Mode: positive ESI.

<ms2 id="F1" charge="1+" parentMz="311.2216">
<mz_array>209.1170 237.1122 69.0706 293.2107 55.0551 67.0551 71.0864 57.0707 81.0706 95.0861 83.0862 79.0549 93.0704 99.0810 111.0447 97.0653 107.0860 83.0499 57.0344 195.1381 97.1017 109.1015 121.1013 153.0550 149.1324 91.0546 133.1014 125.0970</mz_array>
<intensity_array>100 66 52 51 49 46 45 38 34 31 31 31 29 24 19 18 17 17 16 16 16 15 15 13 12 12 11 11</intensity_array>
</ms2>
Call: The ion is C18H31O4+. CE 27.5.
Peak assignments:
  55.0551 = C4H7+
  57.0344 = C3H5O+
  57.0707 = C4H9+
  67.0551 = C5H7+
  69.0706 = C5H9+
  71.0864 = C5H11+
  79.0549 = C6H7+
  81.0706 = C6H9+
  83.0499 = C5H7O+
  83.0862 = C6H11+
  91.0546 = C7H7+
  93.0704 = C7H9+
  95.0861 = C7H11+
  97.0653 = C6H9O+
  97.1017 = C7H13+
  99.0810 = C6H11O+
  107.0860 = C8H11+
  109.1015 = C8H13+
  111.0447 = C6H7O2+
  121.1013 = C9H13+
  125.0970 = C8H13O+
  133.1014 = C10H13+
  149.1324 = C11H17+
  153.0550 = C8H9O3+
  195.1381 = C12H19O2+
  209.1170 = C12H17O3+
  293.2107 = C18H29O3+ (H2O lost)

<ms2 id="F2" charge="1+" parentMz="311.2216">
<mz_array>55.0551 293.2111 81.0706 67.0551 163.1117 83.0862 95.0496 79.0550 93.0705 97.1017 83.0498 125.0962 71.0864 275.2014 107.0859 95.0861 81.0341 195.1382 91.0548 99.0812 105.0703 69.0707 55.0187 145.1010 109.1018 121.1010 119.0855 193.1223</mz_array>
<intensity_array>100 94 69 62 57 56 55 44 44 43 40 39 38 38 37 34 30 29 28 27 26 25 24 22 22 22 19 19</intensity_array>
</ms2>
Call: The ion is C18H31O4+. CE 27.5.
Peak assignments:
  55.0187 = C3H3O+
  55.0551 = C4H7+
  67.0551 = C5H7+
  69.0707 = C5H9+
  71.0864 = C5H11+
  79.0550 = C6H7+
  81.0341 = C5H5O+
  81.0706 = C6H9+
  83.0498 = C5H7O+
  83.0862 = C6H11+
  91.0548 = C7H7+
  93.0705 = C7H9+
  95.0496 = C6H7O+
  95.0861 = C7H11+
  97.1017 = C7H13+
  99.0812 = C6H11O+
  105.0703 = C8H9+
  107.0859 = C8H11+
  109.1018 = C8H13+
  119.0855 = C9H11+
  121.1010 = C9H13+
  125.0962 = C8H13O+
  145.1010 = C11H13+
  163.1117 = C11H15O+
  193.1223 = C12H17O2+
  195.1382 = C12H19O2+
  275.2014 = C18H27O2+ (2 H2O lost)
  293.2111 = C18H29O3+ (H2O lost)

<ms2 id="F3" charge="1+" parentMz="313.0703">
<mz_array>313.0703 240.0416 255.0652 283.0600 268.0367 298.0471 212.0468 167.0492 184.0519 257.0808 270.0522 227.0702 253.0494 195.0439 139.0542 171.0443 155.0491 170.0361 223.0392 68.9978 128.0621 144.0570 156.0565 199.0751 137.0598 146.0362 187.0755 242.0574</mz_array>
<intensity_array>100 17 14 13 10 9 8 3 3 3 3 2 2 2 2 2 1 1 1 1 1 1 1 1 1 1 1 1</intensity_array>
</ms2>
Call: C17H13O6+; most likely C17H12O6 as [M+H]+. No structure assigned. Class: Isoflavonoids. CE 27.5.
Structure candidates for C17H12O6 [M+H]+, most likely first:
  fujikinetin, COc1cc2c(=O)c(-c3ccc4c(c3)OCO4)coc2cc1O 11%
  not listed 89%
Peak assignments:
  68.9978 = C3HO2+
  139.0542 = C11H7+
  155.0491 = C11H7O+
  167.0492 = C12H7O+
  171.0443 = C11H7O2+
  184.0519 = C12H8O2+•
  195.0439 = C13H7O2+
  199.0751 = C13H11O2+
  212.0468 = C13H8O3+•
  227.0702 = C14H11O3+ (C3H2O3 lost)
  240.0416 = C14H8O4+•
  253.0494 = C15H9O4+ (C2H4O2 lost)
  255.0652 = C15H11O4+ (C2H2O2 lost)
  257.0808 = C15H13O4+ (C2O2 lost)
  268.0367 = C15H8O5+•
  270.0522 = C15H10O5+•
  283.0600 = C16H11O5+ (CH2O lost)
  298.0471 = C16H10O6+•
  313.0703 = C17H13O6+ (precursor)

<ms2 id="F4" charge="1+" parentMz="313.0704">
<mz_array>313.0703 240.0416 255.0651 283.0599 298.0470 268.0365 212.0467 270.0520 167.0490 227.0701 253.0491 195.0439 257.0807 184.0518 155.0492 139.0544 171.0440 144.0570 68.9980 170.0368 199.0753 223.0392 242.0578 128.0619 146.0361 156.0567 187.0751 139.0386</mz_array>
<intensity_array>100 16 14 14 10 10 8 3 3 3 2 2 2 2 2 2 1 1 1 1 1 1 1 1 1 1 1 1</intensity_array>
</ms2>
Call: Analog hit: 1-O-Methylparietin | COc1cc(OC)c2c(c1)C(=O)c1cc(C)cc(O)c1C2=O | [M+H]+ | delta +13.9793 | +O -H2. Likely C17H12O6, observed as [M+H]+. The scaffold is a hypothesis. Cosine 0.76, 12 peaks. CE 27.5.
Peak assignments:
  195.0439 = C13H7O2+
  212.0467 = C13H8O3+•
  227.0701 = C14H11O3+ (C3H2O3 lost)
  240.0416 = C14H8O4+•
  255.0651 = C15H11O4+ (C2H2O2 lost)
  268.0365 = C15H8O5+•
  270.0520 = C15H10O5+•
  283.0599 = C16H11O5+ (CH2O lost)
  298.0470 = C16H10O6+•
  313.0703 = C17H13O6+ (precursor)

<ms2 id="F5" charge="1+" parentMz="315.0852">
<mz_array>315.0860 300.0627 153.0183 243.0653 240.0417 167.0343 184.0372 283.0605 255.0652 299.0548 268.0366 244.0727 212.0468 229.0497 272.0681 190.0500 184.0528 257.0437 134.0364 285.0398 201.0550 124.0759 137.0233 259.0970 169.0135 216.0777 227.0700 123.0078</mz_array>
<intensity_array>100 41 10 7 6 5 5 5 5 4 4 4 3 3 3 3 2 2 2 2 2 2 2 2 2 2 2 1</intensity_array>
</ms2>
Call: Putatively Odoratin (C17H14O6, [M+H]+): COc1ccc(-c2coc3cc(O)c(OC)cc3c2=O)cc1O. Class: Phenylpropanoids and polyketides > Isoflavonoids. CE 27.5.
Peak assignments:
  167.0343 = C8H7O4+
  169.0135 = C7H5O5+
  184.0372 = C8H8O5+•
  201.0550 = C12H9O3+
  227.0700 = C14H11O3+ (C3H4O3 lost)
  229.0497 = C13H9O4+ (C4H6O2 lost)
  240.0417 = C14H8O4+•
  243.0653 = C14H11O4+ (C3H4O2 lost)
  255.0652 = C15H11O4+ (C2H4O2 lost)
  257.0437 = C14H9O5+ (C3H6O lost)
  259.0970 = C15H15O4+ (C2O2 lost)
  283.0605 = C16H11O5+ (CH4O lost)
  285.0398 = C15H9O6+ (C2H6 lost)
  299.0548 = C16H11O6+ (CH4 lost)
  300.0627 = C16H12O6+•
  315.0860 = C17H15O6+ (precursor)

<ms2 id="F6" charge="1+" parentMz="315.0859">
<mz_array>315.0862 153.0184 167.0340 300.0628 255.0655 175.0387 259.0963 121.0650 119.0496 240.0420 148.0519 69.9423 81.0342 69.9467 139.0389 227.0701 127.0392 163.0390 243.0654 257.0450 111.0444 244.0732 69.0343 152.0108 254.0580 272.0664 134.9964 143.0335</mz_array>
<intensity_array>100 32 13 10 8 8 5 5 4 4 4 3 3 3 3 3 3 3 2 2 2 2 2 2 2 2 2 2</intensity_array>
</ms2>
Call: C17H15O6+; most likely C17H14O6 as [M+H]+. No structure assigned. CE 27.5.
Peak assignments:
  69.0343 = C4H5O+
  81.0342 = C5H5O+
  111.0444 = C6H7O2+
  119.0496 = C8H7O+
  121.0650 = C8H9O+
  127.0392 = C6H7O3+
  139.0389 = C7H7O3+
  143.0335 = C6H7O4+
  148.0519 = C9H8O2+•
  153.0184 = C7H5O4+
  163.0390 = C9H7O3+
  167.0340 = C8H7O4+
  175.0387 = C10H7O3+
  227.0701 = C14H11O3+ (C3H4O3 lost)
  240.0420 = C14H8O4+•
  243.0654 = C14H11O4+ (C3H4O2 lost)
  255.0655 = C15H11O4+ (C2H4O2 lost)
  257.0450 = C14H9O5+ (C3H6O lost)
  259.0963 = C15H15O4+ (C2O2 lost)
  300.0628 = C16H12O6+•
  315.0862 = C17H15O6+ (precursor)

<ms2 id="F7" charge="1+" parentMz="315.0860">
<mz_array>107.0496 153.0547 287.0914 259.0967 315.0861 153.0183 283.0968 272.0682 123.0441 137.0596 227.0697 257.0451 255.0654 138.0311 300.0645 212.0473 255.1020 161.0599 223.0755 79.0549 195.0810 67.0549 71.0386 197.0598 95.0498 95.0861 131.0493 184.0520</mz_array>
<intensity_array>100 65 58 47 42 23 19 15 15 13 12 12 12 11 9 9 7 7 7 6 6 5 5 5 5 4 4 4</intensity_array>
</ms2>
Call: The ion is C17H15O6+. CE 27.5.
Peak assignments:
  67.0549 = C5H7+
  79.0549 = C6H7+
  95.0498 = C6H7O+
  107.0496 = C7H7O+
  123.0441 = C7H7O2+
  131.0493 = C9H7O+
  137.0596 = C8H9O2+
  138.0311 = C7H6O3+•
  153.0183 = C7H5O4+
  153.0547 = C8H9O3+
  161.0599 = C10H9O2+
  195.0810 = C14H11O+
  197.0598 = C13H9O2+
  223.0755 = C15H11O2+ (C2H4O4 lost)
  227.0697 = C14H11O3+ (C3H4O3 lost)
  255.0654 = C15H11O4+ (C2H4O2 lost)
  257.0451 = C14H9O5+ (C3H6O lost)
  259.0967 = C15H15O4+ (C2O2 lost)
  272.0682 = C15H12O5+•
  287.0914 = C16H15O5+ (CO lost)
  315.0861 = C17H15O6+ (precursor)

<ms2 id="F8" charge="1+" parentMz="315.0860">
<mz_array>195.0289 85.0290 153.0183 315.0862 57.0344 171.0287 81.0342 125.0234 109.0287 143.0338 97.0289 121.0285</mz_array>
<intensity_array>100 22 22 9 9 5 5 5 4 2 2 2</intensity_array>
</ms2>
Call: C17H15O6+; most likely C17H14O6 as [M+H]+. No structure assigned. CE 27.5.
Peak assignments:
  57.0344 = C3H5O+
  81.0342 = C5H5O+
  85.0290 = C4H5O2+
  109.0287 = C6H5O2+
  125.0234 = C6H5O3+
  153.0183 = C7H5O4+
  171.0287 = C7H7O5+
  195.0289 = C9H7O5+
  315.0862 = C17H15O6+ (precursor)

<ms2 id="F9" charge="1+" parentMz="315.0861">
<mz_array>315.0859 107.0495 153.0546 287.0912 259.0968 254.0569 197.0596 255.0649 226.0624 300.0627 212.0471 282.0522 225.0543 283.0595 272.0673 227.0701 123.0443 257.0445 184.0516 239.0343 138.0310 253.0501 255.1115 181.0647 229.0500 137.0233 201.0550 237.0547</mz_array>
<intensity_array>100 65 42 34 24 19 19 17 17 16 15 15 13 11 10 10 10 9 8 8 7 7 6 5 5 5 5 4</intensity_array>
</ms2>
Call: The ion is C17H15O6+. CE 27.5.
Peak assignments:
  107.0495 = C7H7O+
  123.0443 = C7H7O2+
  137.0233 = C7H5O3+
  138.0310 = C7H6O3+•
  153.0546 = C8H9O3+
  181.0647 = C13H9O+
  184.0516 = C12H8O2+•
  197.0596 = C13H9O2+
  201.0550 = C12H9O3+
  212.0471 = C13H8O3+•
  225.0543 = C14H9O3+ (C3H6O3 lost)
  226.0624 = C14H10O3+•
  227.0701 = C14H11O3+ (C3H4O3 lost)
  229.0500 = C13H9O4+ (C4H6O2 lost)
  237.0547 = C15H9O3+ (C2H6O3 lost)
  253.0501 = C15H9O4+ (C2H6O2 lost)
  254.0569 = C15H10O4+•
  255.0649 = C15H11O4+ (C2H4O2 lost)
  257.0445 = C14H9O5+ (C3H6O lost)
  259.0968 = C15H15O4+ (C2O2 lost)
  272.0673 = C15H12O5+•
  282.0522 = C16H10O5+•
  283.0595 = C16H11O5+ (CH4O lost)
  287.0912 = C16H15O5+ (CO lost)
  300.0627 = C16H12O6+•
  315.0859 = C17H15O6+ (precursor)

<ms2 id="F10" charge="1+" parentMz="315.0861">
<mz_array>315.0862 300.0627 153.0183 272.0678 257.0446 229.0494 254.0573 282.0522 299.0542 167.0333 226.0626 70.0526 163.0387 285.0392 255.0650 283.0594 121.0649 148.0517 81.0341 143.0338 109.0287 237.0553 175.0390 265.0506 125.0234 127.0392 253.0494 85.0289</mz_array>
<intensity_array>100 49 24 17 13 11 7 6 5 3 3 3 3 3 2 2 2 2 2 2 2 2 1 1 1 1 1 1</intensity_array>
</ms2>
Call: C17H15O6+; most likely C17H14O6 as [M+H]+. No structure assigned. CE 27.5.
Peak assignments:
  153.0183 = C7H5O4+
  163.0387 = C9H7O3+
  167.0333 = C8H7O4+
  229.0494 = C13H9O4+ (C4H6O2 lost)
  254.0573 = C15H10O4+•
  255.0650 = C15H11O4+ (C2H4O2 lost)
  257.0446 = C14H9O5+ (C3H6O lost)
  272.0678 = C15H12O5+•
  282.0522 = C16H10O5+•
  283.0594 = C16H11O5+ (CH4O lost)
  285.0392 = C15H9O6+ (C2H6 lost)
  300.0627 = C16H12O6+•
  315.0862 = C17H15O6+ (precursor)

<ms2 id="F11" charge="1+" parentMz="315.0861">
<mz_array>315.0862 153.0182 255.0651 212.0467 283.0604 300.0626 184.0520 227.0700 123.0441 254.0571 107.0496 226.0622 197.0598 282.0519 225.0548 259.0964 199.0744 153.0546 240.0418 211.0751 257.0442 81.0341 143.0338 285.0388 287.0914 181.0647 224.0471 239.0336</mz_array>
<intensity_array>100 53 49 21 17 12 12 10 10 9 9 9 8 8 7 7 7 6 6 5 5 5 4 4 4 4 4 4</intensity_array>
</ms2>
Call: C17H15O6+; most likely C17H14O6 as [M+H]+. No structure assigned. CE 27.5.
Peak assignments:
  81.0341 = C5H5O+
  107.0496 = C7H7O+
  123.0441 = C7H7O2+
  143.0338 = C6H7O4+
  153.0182 = C7H5O4+
  153.0546 = C8H9O3+
  181.0647 = C13H9O+
  184.0520 = C12H8O2+•
  197.0598 = C13H9O2+
  211.0751 = C14H11O2+
  212.0467 = C13H8O3+•
  225.0548 = C14H9O3+ (C3H6O3 lost)
  226.0622 = C14H10O3+•
  227.0700 = C14H11O3+ (C3H4O3 lost)
  240.0418 = C14H8O4+•
  254.0571 = C15H10O4+•
  255.0651 = C15H11O4+ (C2H4O2 lost)
  257.0442 = C14H9O5+ (C3H6O lost)
  259.0964 = C15H15O4+ (C2O2 lost)
  282.0519 = C16H10O5+•
  283.0604 = C16H11O5+ (CH4O lost)
  285.0388 = C15H9O6+ (C2H6 lost)
  287.0914 = C16H15O5+ (CO lost)
  300.0626 = C16H12O6+•
  315.0862 = C17H15O6+ (precursor)

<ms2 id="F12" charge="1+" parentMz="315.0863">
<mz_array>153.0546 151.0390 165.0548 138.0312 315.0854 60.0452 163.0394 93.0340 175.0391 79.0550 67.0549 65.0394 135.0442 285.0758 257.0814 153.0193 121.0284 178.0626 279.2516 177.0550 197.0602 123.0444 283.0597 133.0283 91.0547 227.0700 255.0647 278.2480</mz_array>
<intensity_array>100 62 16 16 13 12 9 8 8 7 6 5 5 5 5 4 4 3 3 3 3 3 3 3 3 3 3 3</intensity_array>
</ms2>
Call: C17H15O6+; most likely C17H14O6 as [M+H]+. No structure assigned. Class: Isoflavonoids. CE 27.5.
Peak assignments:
  65.0394 = C5H5+
  67.0549 = C5H7+
  79.0550 = C6H7+
  93.0340 = C6H5O+
  135.0442 = C8H7O2+
  138.0312 = C7H6O3+•
  151.0390 = C8H7O3+
  153.0546 = C8H9O3+
  163.0394 = C9H7O3+
  165.0548 = C9H9O3+
  175.0391 = C10H7O3+
  257.0814 = C15H13O4+ (C2H2O2 lost)
  285.0758 = C16H13O5+ (CH2O lost)
  315.0854 = C17H15O6+ (precursor)

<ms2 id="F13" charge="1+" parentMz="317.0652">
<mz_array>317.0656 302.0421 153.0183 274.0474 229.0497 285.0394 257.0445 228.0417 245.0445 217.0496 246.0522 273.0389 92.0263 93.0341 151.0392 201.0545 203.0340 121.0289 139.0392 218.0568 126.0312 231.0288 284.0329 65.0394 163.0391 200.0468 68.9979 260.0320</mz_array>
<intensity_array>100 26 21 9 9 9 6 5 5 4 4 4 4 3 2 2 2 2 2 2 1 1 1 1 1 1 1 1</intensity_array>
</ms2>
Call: The ion is C16H13O7+. Class: Flavonoids. CE 27.5.
Peak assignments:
  92.0263 = C6H4O+•
  93.0341 = C6H5O+
  121.0289 = C7H5O2+
  139.0392 = C7H7O3+
  151.0392 = C8H7O3+
  153.0183 = C7H5O4+
  201.0545 = C12H9O3+
  203.0340 = C11H7O4+
  217.0496 = C12H9O4+
  228.0417 = C13H8O4+•
  229.0497 = C13H9O4+ (C3H4O3 lost)
  231.0288 = C12H7O5+ (C4H6O2 lost)
  245.0445 = C13H9O5+ (C3H4O2 lost)
  246.0522 = C13H10O5+•
  257.0445 = C14H9O5+ (C2H4O2 lost)
  273.0389 = C14H9O6+ (C2H4O lost)
  274.0474 = C14H10O6+•
  285.0394 = C15H9O6+ (CH4O lost)
  302.0421 = C15H10O7+•
  317.0656 = C16H13O7+ (precursor)

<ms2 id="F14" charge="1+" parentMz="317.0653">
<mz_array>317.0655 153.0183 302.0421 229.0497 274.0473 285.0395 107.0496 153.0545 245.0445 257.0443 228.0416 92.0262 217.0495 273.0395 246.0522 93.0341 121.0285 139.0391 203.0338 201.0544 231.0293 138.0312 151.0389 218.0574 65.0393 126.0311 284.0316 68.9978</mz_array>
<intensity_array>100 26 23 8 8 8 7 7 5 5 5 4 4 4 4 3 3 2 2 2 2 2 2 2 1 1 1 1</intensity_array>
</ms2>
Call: The ion is C16H13O7+. Class: Flavonoids. CE 27.5.
Peak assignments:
  65.0393 = C5H5+
  92.0262 = C6H4O+•
  93.0341 = C6H5O+
  107.0496 = C7H7O+
  121.0285 = C7H5O2+
  139.0391 = C7H7O3+
  151.0389 = C8H7O3+
  153.0183 = C7H5O4+
  153.0545 = C8H9O3+
  201.0544 = C12H9O3+
  203.0338 = C11H7O4+
  217.0495 = C12H9O4+
  228.0416 = C13H8O4+•
  229.0497 = C13H9O4+ (C3H4O3 lost)
  231.0293 = C12H7O5+ (C4H6O2 lost)
  245.0445 = C13H9O5+ (C3H4O2 lost)
  246.0522 = C13H10O5+•
  257.0443 = C14H9O5+ (C2H4O2 lost)
  273.0395 = C14H9O6+ (C2H4O lost)
  274.0473 = C14H10O6+•
  285.0395 = C15H9O6+ (CH4O lost)
  302.0421 = C15H10O7+•
  317.0655 = C16H13O7+ (precursor)

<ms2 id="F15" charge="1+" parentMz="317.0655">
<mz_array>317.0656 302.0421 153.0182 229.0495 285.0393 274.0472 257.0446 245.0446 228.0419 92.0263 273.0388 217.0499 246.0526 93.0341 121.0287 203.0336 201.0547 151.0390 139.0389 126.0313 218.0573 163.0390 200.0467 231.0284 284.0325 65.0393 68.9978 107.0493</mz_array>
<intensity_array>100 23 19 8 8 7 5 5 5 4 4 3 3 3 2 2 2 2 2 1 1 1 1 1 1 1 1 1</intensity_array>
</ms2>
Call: The ion is C16H13O7+. CE 27.5.
Peak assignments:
  92.0263 = C6H4O+•
  93.0341 = C6H5O+
  121.0287 = C7H5O2+
  139.0389 = C7H7O3+
  151.0390 = C8H7O3+
  153.0182 = C7H5O4+
  163.0390 = C9H7O3+
  201.0547 = C12H9O3+
  203.0336 = C11H7O4+
  217.0499 = C12H9O4+
  228.0419 = C13H8O4+•
  229.0495 = C13H9O4+ (C3H4O3 lost)
  231.0284 = C12H7O5+ (C4H6O2 lost)
  245.0446 = C13H9O5+ (C3H4O2 lost)
  246.0526 = C13H10O5+•
  257.0446 = C14H9O5+ (C2H4O2 lost)
  273.0388 = C14H9O6+ (C2H4O lost)
  274.0472 = C14H10O6+•
  285.0393 = C15H9O6+ (CH4O lost)
  302.0421 = C15H10O7+•
  317.0656 = C16H13O7+ (precursor)

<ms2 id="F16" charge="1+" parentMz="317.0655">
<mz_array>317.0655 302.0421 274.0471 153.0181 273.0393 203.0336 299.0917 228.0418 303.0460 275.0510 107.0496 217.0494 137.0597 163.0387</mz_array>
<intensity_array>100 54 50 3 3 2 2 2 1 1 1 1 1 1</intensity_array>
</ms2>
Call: The ion is C16H13O7+. Class: Flavonoids. CE 27.5.
Peak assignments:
  153.0181 = C7H5O4+
  273.0393 = C14H9O6+ (C2H4O lost)
  274.0471 = C14H10O6+•
  302.0421 = C15H10O7+•
  317.0655 = C16H13O7+ (precursor)

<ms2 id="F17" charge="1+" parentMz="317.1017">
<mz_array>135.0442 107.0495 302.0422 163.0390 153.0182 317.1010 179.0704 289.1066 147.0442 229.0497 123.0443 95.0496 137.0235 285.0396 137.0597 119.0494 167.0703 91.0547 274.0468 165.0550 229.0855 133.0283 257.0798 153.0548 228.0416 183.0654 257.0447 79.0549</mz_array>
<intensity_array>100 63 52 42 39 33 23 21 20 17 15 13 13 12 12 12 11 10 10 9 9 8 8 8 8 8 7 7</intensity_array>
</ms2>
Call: C17H17O6+; most likely C17H16O6 as [M+H]+. No structure assigned. CE 27.5.
Structure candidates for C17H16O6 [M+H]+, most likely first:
  violanone, COc1ccc(C2COc3cc(O)ccc3C2=O)c(OC)c1O 21%
  COc1cc(C2COc3cc(O)ccc3C2=O)cc(OC)c1O 10%
  COc1cc(C2(C=O)COc3cc(O)ccc32)c(OC)cc1O 4%
  Lespedeol C, COc1c(O)ccc(C2COc3cc(O)ccc3C2=O)c1OC 4%
  COc1cc(C2COc3cc(O)ccc3C2=O)cc(O)c1OC (in silico) 3%
  not listed 58%
Peak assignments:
  79.0549 = C6H7+
  91.0547 = C7H7+
  95.0496 = C6H7O+
  107.0495 = C7H7O+
  119.0494 = C8H7O+
  123.0443 = C7H7O2+
  133.0283 = C8H5O2+
  135.0442 = C8H7O2+
  137.0235 = C7H5O3+
  137.0597 = C8H9O2+
  147.0442 = C9H7O2+
  153.0182 = C7H5O4+
  153.0548 = C8H9O3+
  163.0390 = C9H7O3+
  165.0550 = C9H9O3+
  167.0703 = C9H11O3+
  179.0704 = C10H11O3+
  183.0654 = C9H11O4+
  229.0497 = C13H9O4+ (C4H8O2 lost)
  229.0855 = C14H13O3+ (C3H4O3 lost)
  257.0447 = C14H9O5+ (C3H8O lost)
  289.1066 = C16H17O5+ (CO lost)
  317.1010 = C17H17O6+ (precursor)

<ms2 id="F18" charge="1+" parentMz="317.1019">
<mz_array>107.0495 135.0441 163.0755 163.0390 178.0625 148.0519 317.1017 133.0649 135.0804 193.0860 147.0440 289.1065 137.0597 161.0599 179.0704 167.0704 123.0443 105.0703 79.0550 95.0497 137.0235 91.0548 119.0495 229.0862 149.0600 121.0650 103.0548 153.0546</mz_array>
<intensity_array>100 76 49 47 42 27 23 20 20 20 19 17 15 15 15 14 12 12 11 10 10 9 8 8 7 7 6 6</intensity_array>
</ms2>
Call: C17H17O6+; most likely C17H16O6 as [M+H]+. No structure assigned. CE 27.5.
Peak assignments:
  79.0550 = C6H7+
  91.0548 = C7H7+
  95.0497 = C6H7O+
  103.0548 = C8H7+
  105.0703 = C8H9+
  107.0495 = C7H7O+
  119.0495 = C8H7O+
  121.0650 = C8H9O+
  123.0443 = C7H7O2+
  133.0649 = C9H9O+
  135.0441 = C8H7O2+
  135.0804 = C9H11O+
  137.0235 = C7H5O3+
  137.0597 = C8H9O2+
  147.0440 = C9H7O2+
  148.0519 = C9H8O2+•
  149.0600 = C9H9O2+
  153.0546 = C8H9O3+
  161.0599 = C10H9O2+
  163.0390 = C9H7O3+
  163.0755 = C10H11O2+
  167.0704 = C9H11O3+
  178.0625 = C10H10O3+•
  179.0704 = C10H11O3+
  193.0860 = C11H13O3+
  229.0862 = C14H13O3+ (C3H4O3 lost)
  289.1065 = C16H17O5+ (CO lost)
  317.1017 = C17H17O6+ (precursor)

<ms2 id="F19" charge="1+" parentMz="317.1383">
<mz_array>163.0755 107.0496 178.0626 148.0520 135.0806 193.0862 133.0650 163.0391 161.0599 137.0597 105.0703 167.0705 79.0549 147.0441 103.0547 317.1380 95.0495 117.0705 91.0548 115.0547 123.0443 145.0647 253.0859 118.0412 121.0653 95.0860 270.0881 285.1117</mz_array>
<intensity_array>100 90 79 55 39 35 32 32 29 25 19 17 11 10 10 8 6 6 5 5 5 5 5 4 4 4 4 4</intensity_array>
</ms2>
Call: C18H21O5+; most likely C18H20O5 as [M+H]+. No structure assigned. CE 27.5.
Peak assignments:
  79.0549 = C6H7+
  91.0548 = C7H7+
  95.0495 = C6H7O+
  103.0547 = C8H7+
  105.0703 = C8H9+
  107.0496 = C7H7O+
  115.0547 = C9H7+
  117.0705 = C9H9+
  123.0443 = C7H7O2+
  133.0650 = C9H9O+
  135.0806 = C9H11O+
  137.0597 = C8H9O2+
  145.0647 = C10H9O+
  147.0441 = C9H7O2+
  148.0520 = C9H8O2+•
  161.0599 = C10H9O2+
  163.0391 = C9H7O3+
  163.0755 = C10H11O2+
  167.0705 = C9H11O3+
  178.0626 = C10H10O3+•
  193.0862 = C11H13O3+
  253.0859 = C16H13O3+ (C2H8O2 lost)
  317.1380 = C18H21O5+ (precursor)

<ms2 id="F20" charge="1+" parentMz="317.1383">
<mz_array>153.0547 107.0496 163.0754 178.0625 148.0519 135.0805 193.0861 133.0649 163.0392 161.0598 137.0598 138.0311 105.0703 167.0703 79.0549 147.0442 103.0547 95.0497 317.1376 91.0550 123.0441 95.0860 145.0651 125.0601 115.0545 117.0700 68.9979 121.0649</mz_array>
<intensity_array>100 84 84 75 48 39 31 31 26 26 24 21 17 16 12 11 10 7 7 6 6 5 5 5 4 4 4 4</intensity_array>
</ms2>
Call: The ion is C18H21O5+. CE 27.5.
Peak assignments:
  68.9979 = C3HO2+
  79.0549 = C6H7+
  91.0550 = C7H7+
  95.0497 = C6H7O+
  95.0860 = C7H11+
  103.0547 = C8H7+
  105.0703 = C8H9+
  107.0496 = C7H7O+
  115.0545 = C9H7+
  117.0700 = C9H9+
  123.0441 = C7H7O2+
  125.0601 = C7H9O2+
  133.0649 = C9H9O+
  135.0805 = C9H11O+
  137.0598 = C8H9O2+
  138.0311 = C7H6O3+•
  145.0651 = C10H9O+
  147.0442 = C9H7O2+
  148.0519 = C9H8O2+•
  153.0547 = C8H9O3+
  161.0598 = C10H9O2+
  163.0392 = C9H7O3+
  163.0754 = C10H11O2+
  167.0703 = C9H11O3+
  178.0625 = C10H10O3+•
  193.0861 = C11H13O3+
  317.1376 = C18H21O5+ (precursor)

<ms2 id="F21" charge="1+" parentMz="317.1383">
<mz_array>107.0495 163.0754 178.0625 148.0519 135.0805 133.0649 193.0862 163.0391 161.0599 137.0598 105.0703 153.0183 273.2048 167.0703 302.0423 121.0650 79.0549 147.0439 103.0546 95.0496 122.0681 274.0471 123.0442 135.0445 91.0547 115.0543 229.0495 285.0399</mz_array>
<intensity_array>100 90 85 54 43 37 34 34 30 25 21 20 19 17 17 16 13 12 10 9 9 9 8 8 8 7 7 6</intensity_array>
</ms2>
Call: The ion is C18H21O5+. CE 27.5.
Peak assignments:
  79.0549 = C6H7+
  91.0547 = C7H7+
  95.0496 = C6H7O+
  103.0546 = C8H7+
  105.0703 = C8H9+
  107.0495 = C7H7O+
  115.0543 = C9H7+
  121.0650 = C8H9O+
  123.0442 = C7H7O2+
  133.0649 = C9H9O+
  135.0445 = C8H7O2+
  135.0805 = C9H11O+
  137.0598 = C8H9O2+
  147.0439 = C9H7O2+
  148.0519 = C9H8O2+•
  153.0183 = C7H5O4+
  161.0599 = C10H9O2+
  163.0391 = C9H7O3+
  163.0754 = C10H11O2+
  167.0703 = C9H11O3+
  178.0625 = C10H10O3+•
  193.0862 = C11H13O3+
  229.0495 = C13H9O4+ (C5H12O lost)

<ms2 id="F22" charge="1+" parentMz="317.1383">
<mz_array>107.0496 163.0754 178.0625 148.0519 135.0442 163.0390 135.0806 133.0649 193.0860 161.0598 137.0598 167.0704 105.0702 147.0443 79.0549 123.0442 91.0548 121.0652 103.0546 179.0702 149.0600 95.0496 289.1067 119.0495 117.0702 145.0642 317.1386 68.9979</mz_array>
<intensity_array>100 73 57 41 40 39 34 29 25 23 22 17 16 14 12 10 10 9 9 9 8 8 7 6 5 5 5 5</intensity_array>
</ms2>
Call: The ion is C18H21O5+. CE 27.5.
Peak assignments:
  68.9979 = C3HO2+
  79.0549 = C6H7+
  91.0548 = C7H7+
  95.0496 = C6H7O+
  103.0546 = C8H7+
  105.0702 = C8H9+
  107.0496 = C7H7O+
  117.0702 = C9H9+
  119.0495 = C8H7O+
  121.0652 = C8H9O+
  123.0442 = C7H7O2+
  133.0649 = C9H9O+
  135.0442 = C8H7O2+
  135.0806 = C9H11O+
  137.0598 = C8H9O2+
  145.0642 = C10H9O+
  147.0443 = C9H7O2+
  148.0519 = C9H8O2+•
  149.0600 = C9H9O2+
  161.0598 = C10H9O2+
  163.0390 = C9H7O3+
  163.0754 = C10H11O2+
  167.0704 = C9H11O3+
  178.0625 = C10H10O3+•
  179.0702 = C10H11O3+
  193.0860 = C11H13O3+
  289.1067 = C16H17O5+ (C2H4 lost)
  317.1386 = C18H21O5+ (precursor)

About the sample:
Species named by the depositors: Indigofera bungeana
MS platform: Q Exactive
Study: Reference metabolome of Indigofera bungeana, several tissues, redundant spectra removed
